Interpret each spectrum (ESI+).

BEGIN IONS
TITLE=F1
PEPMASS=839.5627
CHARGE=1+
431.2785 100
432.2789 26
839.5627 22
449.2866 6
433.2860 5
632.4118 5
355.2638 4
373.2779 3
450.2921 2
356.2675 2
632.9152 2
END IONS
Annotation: The ion is C48H80NaO10+. Elutes at 3.7 min.

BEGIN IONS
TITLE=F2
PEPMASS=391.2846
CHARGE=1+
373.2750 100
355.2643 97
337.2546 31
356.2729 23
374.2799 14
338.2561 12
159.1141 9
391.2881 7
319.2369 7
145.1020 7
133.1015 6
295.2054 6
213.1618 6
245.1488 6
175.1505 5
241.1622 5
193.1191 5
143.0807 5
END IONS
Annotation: Level 3: C24H38O4 | [M+H]+ | 3a,7k-chenodeoxy-cholic-acid or isomer | CC(CCC(=O)O)C1CCC2C3C(=O)CC4CC(O)CCC4(C)C3CCC12C. Elutes at 3.9 min.
Peak assignments: 213.1618 C16H21+ | 337.2546 C24H33O+ loss of 3 H2O | 355.2643 C24H35O2+ loss of 2 H2O | 373.2750 C24H37O3+ loss of H2O

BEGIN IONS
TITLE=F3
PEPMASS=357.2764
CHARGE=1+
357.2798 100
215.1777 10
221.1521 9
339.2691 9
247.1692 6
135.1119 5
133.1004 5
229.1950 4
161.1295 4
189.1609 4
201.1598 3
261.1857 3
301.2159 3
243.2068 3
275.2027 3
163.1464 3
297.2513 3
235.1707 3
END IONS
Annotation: The ion is C24H37O2+. Likely class: Steroids and steroid derivatives. Elutes at 4.1 min.
Peak assignments: 133.1004 C10H13+ | 163.1464 C12H19+ | 189.1609 C14H21+ | 215.1777 C16H23+ | 221.1521 C14H21O2+ | 229.1950 C17H25+ | 235.1707 C15H23O2+ | 247.1692 C16H23O2+ | 261.1857 C17H25O2+ loss of C7H12 | 301.2159 C20H29O2+ loss of C4H8 | 339.2691 C24H35O+ loss of H2O | 357.2798 C24H37O2+ precursor

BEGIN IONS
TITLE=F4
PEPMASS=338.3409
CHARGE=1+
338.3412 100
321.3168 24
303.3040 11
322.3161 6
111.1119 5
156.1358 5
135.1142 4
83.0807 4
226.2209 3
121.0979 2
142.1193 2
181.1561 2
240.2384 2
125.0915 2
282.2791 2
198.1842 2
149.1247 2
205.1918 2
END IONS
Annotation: The ion is C22H44NO+. Likely class: Fatty Acyls. Elutes at 6.0 min.
Peak assignments: 181.1561 C12H21O+ | 198.1842 C12H24NO+ | 282.2791 C18H36NO+ loss of C4H8 | 303.3040 C22H39+ loss of H2O + NH3 | 321.3168 C22H41O+ loss of NH3 | 338.3412 C22H44NO+ precursor

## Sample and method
Organism: Homo sapiens
Mass spectrometer: maXis
Clinical group: healthy
Material: feces
Title: DrugMetabolism
Accession: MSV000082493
